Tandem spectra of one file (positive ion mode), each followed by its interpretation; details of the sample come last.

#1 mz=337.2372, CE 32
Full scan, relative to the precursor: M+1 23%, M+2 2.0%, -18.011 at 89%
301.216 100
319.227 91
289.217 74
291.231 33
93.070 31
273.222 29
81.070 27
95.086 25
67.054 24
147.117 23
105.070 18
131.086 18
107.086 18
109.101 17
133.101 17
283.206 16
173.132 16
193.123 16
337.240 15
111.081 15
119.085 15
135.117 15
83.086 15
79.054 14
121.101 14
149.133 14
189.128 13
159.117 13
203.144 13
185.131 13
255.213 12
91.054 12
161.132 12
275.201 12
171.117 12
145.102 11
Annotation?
The ion is C20H33O4+. Confidence 1.00. RT = 727 s.
Fragment ions: 67.054: C5H7+ | 79.054: C6H7+ | 81.070: C6H9+ | 83.086: C6H11+ | 91.054: C7H7+ | 93.070: C7H9+ | 95.086: C7H11+ | 105.070: C8H9+ | 107.086: C8H11+ | 109.101: C8H13+ | 111.081: C7H11O+ | 119.085: C9H11+ | 121.101: C9H13+ | 131.086: C10H11+ | 133.101: C10H13+ | 135.117: C10H15+ | 145.102: C11H13+ loss of C9H20O4 | 147.117: C11H15+ loss of C9H18O4 | 149.133: C11H17+ loss of C9H16O4 | 159.117: C12H15+ loss of C8H18O4 | 161.132: C12H17+ loss of C8H16O4 | 171.117: C13H15+ loss of C7H18O4 | 173.132: C13H17+ loss of C7H16O4 | 189.128: C13H17O+ loss of C7H16O3 | 193.123: C12H17O2+ loss of C8H16O2 | 203.144: C14H19O+ loss of C6H14O3 | 273.222: C19H29O+ loss of CH2O2 + H2O | 275.201: C18H27O2+ loss of C2H6O2 | 283.206: C20H27O+ loss of 3 H2O | 289.217: C19H29O2+ loss of CH4O2 | 291.231: C19H31O2+ loss of CH2O2 | 301.216: C20H29O2+ loss of 2 H2O | 319.227: C20H31O3+ loss of H2O | 337.240: precursor

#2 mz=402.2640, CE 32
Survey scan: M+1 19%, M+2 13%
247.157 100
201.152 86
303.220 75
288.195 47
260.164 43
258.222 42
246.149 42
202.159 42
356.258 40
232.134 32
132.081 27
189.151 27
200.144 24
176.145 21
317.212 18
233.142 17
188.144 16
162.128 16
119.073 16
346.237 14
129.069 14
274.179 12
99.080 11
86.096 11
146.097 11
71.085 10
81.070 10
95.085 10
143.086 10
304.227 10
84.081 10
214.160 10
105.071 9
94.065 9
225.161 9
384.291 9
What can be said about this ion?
Tentative composition C24H36NO4+. Confidence 0.86. RT = 726 s.
Fragment ions: 71.085: C5H11+ | 81.070: C6H9+ | 84.081: C5H10N+ | 86.096: C5H12N+ | 94.065: C6H8N+ | 95.085: C7H11+ | 99.080: C6H11O+ | 105.071: C8H9+ | 119.073: C8H9N+• | 129.069: C10H9+ | 132.081: C9H10N+ | 143.086: C11H11+ | 146.097: C10H12N+ | 162.128: C11H16N+ | 176.145: C12H18N+ | 188.144: C13H18N+ | 189.151: C13H19N+• | 200.144: C14H18N+ | 201.152: C14H19N+• | 202.159: C14H20N+ | 214.160: C15H20N+ loss of C9H16O4 | 232.134: C14H18NO2+ loss of C10H18O2 | 233.142: C14H19NO2+• | 246.149: C15H20NO2+ loss of C9H16O2 | 247.157: C15H21NO2+• | 258.222: C18H28N+ loss of C6H8O4 | 288.195: C18H26NO2+ loss of C6H10O2 | 303.220: C19H29NO2+• | 304.227: C19H30NO2+ loss of C5H6O2 | 317.212: C20H29O3+ loss of C4H7NO | 356.258: C23H34NO2+ loss of CH2O2
Chance of each structure: Etynodiol diacetate, C#CC1(OC(C)=O)CCC2C3CCC4=CC(OC(C)=O)CCC4C3CCC21C as [M+NH4]+ 10% | Aspochalasin D, CC1=CC2C=C(C)C(C)C3C(CC(C)C)N=C(O)C23C(=O)C=CC(O)C(O)CC1 as [M+H]+ 9% | Aspochalasin J, CC1=CC2C=C(C)C(C)C3C(CC(C)C)NC(=O)C23OC(=O)C=CC(O)CCC1 as [M+H]+ 5% | other 76%

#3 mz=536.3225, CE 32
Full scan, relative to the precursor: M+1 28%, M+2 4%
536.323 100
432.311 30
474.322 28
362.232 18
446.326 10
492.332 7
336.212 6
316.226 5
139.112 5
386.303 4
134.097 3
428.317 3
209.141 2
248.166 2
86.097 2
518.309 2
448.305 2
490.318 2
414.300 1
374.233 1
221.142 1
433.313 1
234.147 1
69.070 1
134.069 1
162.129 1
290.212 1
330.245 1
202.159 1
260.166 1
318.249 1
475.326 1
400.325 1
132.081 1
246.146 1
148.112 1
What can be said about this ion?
Best formula C29H45NO8 as [M+H]+; not identified further. RT = 726 s.
Fragment ions: 86.097: C5H12N+ | 134.097: C9H12N+ | 139.112: C9H15O+ | 362.232: C21H32NO4+ loss of C8H14O4 | 374.233: C22H32NO4+ loss of C7H14O4 | 414.300: C26H40NO3+ loss of C3H6O5 | 428.317: C27H42NO3+ loss of C2H4O5 | 432.311: C26H42NO4+ loss of C3H4O4 | 446.326: C27H44NO4+ loss of C2H2O4 | 448.305: C26H42NO5+ loss of C3H4O3 | 474.322: C28H44NO5+ loss of CH2O3 | 490.318: C28H44NO6+ loss of CH2O2 | 492.332: C28H46NO6+ loss of CO2 | 536.323: precursor

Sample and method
Species: Homo sapiens
Instrument: Thermo Q Exactive HF-X Orbitrap
Run details: clinical group: low semen quality; birth outcome: Live birth; material: seminal plasma; chromatography: Reversed phase; Acquity UPLC HSS T3 C18 (100 x 2.1mm, 1.8um); seminal quality: LSQ
Title: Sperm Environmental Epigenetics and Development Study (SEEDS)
